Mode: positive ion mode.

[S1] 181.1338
**Small** 58.0656 [C3H8N+ loss of C7H9NO] / 93.0700 / 121.1015 [C9H13+ loss of CH4N2O] / 124.0842 / 135.0810 / 163.0758 / 164.1073
**Medium** 139.0867 [C7H11N2O+ loss of C3H6]
**Large** 123.0807 [C8H11O+ loss of C2H6N2] / 181.1340 [C10H17N2O+ (precursor)]
Annotation: Ion formula C10H17N2O+; adduct and structure open. Estimated probability 1.00. Elutes at 3.1 min.

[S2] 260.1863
**Medium** 57.0341 [C3H5O+] / 97.0649 [C6H9O+ loss of C7H17NO3] / 101.0599 [C5H9O2+ loss of C8H17NO2] / 109.0650 [C7H9O+ loss of C6H17NO3] / 123.0808 [C8H11O+ loss of C5H15NO3]
**Large** 99.0806 [C6H11O+ loss of C7H15NO3] / 113.0600 [C6H9O2+ loss of C7H17NO2] / 127.0758 [C7H11O2+ loss of C6H15NO2] / 169.0862 / 200.2013
Annotation: Ion formula C13H26NO4+; adduct and structure open. Estimated probability 0.97. Elutes at 3.2 min.

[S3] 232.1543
**Medium** 69.0702 [C5H9+ loss of C6H13NO4] / 95.0856 [C7H11+ loss of C4H11NO4] / 99.0442 [C5H7O2+ loss of C6H15NO2] / 101.0598 [C5H9O2+ loss of C6H13NO2] / 109.1016 [C8H13+ loss of C3H9NO4] / 113.0602 [C6H9O2+ loss of C5H13NO2] / 123.0808 [C8H11O+ loss of C3H11NO3] / 137.0967 [C9H13O+ loss of C2H9NO3] / 155.1066 [C9H15O2+ loss of C2H7NO2]
**Large** 97.0650 [C6H9O+ loss of C5H13NO3]
Annotation: Ion C11H22NO4+, likely [M+NH4]+ of C11H18O4; structure open. Estimated probability 0.95. Elutes at 3.5 min.

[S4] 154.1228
**Small** 58.0656 [C3H8N+ loss of C6H8O] / 69.0702 [C5H9+ loss of C4H7NO] / 93.0699 [C7H9+ loss of C2H7NO] / 97.0649 [C6H9O+ loss of C3H7N] / 111.0805 [C7H11O+ loss of C2H5N] / 137.0961 [C9H13O+ loss of NH3]
**Medium** 95.0860 [C7H11+ loss of C2H5NO] / 98.0602 [C5H8NO+ loss of C4H8] / 109.1016 [C8H13+ loss of CH3NO]
**Large** 154.1229 [C9H16NO+ (precursor)]
Annotation: Ion formula C9H16NO+; adduct and structure open. Estimated probability 1.00. Elutes at 3.4 min.

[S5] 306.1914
**Small** 69.0703 [C5H9+] / 95.0490 [C6H7O+] / 99.0441 [C5H7O2+]
**Medium** 59.0496 [C3H7O+] / 67.0548 [C5H7+] / 97.0650 [C6H9O+] / 101.0598 [C5H9O2+] / 111.0808 [C7H11O+ loss of C7H17NO5] / 123.0809 [C8H11O+ loss of C6H17NO5]
**Large** 113.0600 [C6H9O2+ loss of C8H19NO4]
Annotation: Ion C14H28NO6+, likely [M+NH4]+ of C14H24O6; structure open. Estimated probability 0.96. Elutes at 3.5 min.

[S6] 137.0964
**Small** 67.0546 [C5H7+ loss of C4H6O] / 91.0546 [C7H7+ loss of C2H6O]
**Medium** 81.0701 [C6H9+ loss of C3H4O] / 109.1017 [C8H13+ loss of CO]
**Large** 95.0857 [C7H11+ loss of C2H2O] / 137.0968 [C9H13O+ (precursor)]
Annotation: Ion formula C9H13O+; adduct and structure open. Estimated probability 1.00. Elutes at 3.3 min.

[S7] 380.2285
**Medium** 55.0548 [C4H7+] / 57.0341 [C3H5O+] / 73.0651 [C4H9O+] / 101.0599 [C5H9O2+] / 111.0807 [C7H11O+] / 113.0598 [C6H9O2+] / 115.0760 [C6H11O2+] / 123.0805 [C8H11O+]
**Large** 97.0650 [C6H9O+] / 99.0442 [C5H7O2+]
Annotation: Ion C17H34NO8+, likely [M+NH4]+ of C17H30O8; structure open. Estimated probability 0.95. Elutes at 3.4 min.

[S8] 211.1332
**Medium** 93.0701 [C7H9+ loss of C5H10O3] / 107.0859 [C8H11+ loss of C4H8O3] / 109.1015 [C8H13+ loss of C4H6O3] / 123.0810 [C8H11O+ loss of C4H8O2] / 133.1018 [C10H13+ loss of C2H6O3] / 193.1227 [C12H17O2+ loss of H2O]
**Large** 105.0338 [C7H5O+ loss of C5H14O2] / 125.0965 [C8H13O+ loss of C4H6O2] / 149.0601 [C9H9O2+ loss of C3H10O] / 151.1122 [C10H15O+ loss of C2H4O2]
Annotation: Ion formula C12H19O3+; adduct and structure open. Estimated probability 1.00. Elutes at 3.3 min.

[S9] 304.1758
**Medium** 97.0649 [C6H9O+] / 99.0441 [C5H7O2+] / 101.0599 [C5H9O2+] / 113.0599 [C6H9O2+ loss of C8H17NO4] / 121.1015 [C9H13+ loss of C5H13NO6] / 125.0967 [C8H13O+ loss of C6H13NO5] / 127.0759 [C7H11O2+ loss of C7H15NO4]
**Large** 109.0651 [C7H9O+ loss of C7H17NO5] / 123.0808 [C8H11O+ loss of C6H15NO5] / 169.0865 [C9H13O3+ loss of C5H13NO3]
Annotation: Ion formula C14H26NO6+; adduct and structure open. Estimated probability 1.00. Elutes at 3.2 min.

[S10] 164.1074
**Small** 68.0498 [C4H6N+ loss of C6H8O] / 107.0857 [C8H11+ loss of C2H3NO] / 108.0810 [C7H10N+ loss of C3H4O] / 122.0604 [C7H8NO+ loss of C3H6] / 122.0967 [C8H12N+ loss of C2H2O] / 124.0393 / 136.1125 [C9H14N+ loss of CO] / 147.0809 [C10H11O+ loss of NH3]
**Medium** 105.0338 [C7H5O+ loss of C3H9N]
**Large** 164.1073 [C10H14NO+ (precursor)]
Annotation: Ion formula C10H14NO+; adduct and structure open. Estimated probability 1.00. Elutes at 3.4 min.

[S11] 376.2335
**Medium** 95.0857 [C7H11+] / 101.0602 [C5H9O2+] / 109.0650 [C7H9O+] / 121.1015 [C9H13+] / 137.0967 [C9H13O+] / 157.0863 [C8H13O3+]
**Large** 97.0649 [C6H9O+] / 99.0442 [C5H7O2+] / 115.0755 [C6H11O2+] / 123.0808 [C8H11O+]
Annotation: Ion C18H34NO7+, likely [M+NH4]+ of C18H30O7; structure open. Estimated probability 0.95. Elutes at 3.4 min.

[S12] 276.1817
**Small** 97.0649 [C6H9O+ loss of C7H17NO4] / 111.0805 [C7H11O+ loss of C6H15NO4] / 113.0597 [C6H9O2+ loss of C7H17NO3] / 153.1278 [C10H17O+ loss of C3H9NO4] / 183.1022 [C10H15O3+ loss of C3H11NO2] / 196.1420 / 223.1331 [C13H19O3+ loss of 2 H2O + NH3]
**Medium** 149.1333 [C11H17+ loss of C2H9NO5] / 177.1280 [C12H17O+ loss of CH9NO4]
**Large** 195.1386 [C12H19O2+ loss of CH7NO3]
Annotation: Ion C13H26NO5+, likely [M+NH4]+ of C13H22O5; structure open. Estimated probability 0.97. Elutes at 3.3 min.

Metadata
Organism: Homo sapiens
Acquired on: Q Exactive
Treatment: peroxymonosulfate bleaching
Material: tooth crown (enamel and dentin)
Method: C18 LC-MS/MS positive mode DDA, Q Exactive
Dataset: phase 3 300 human teeth samples
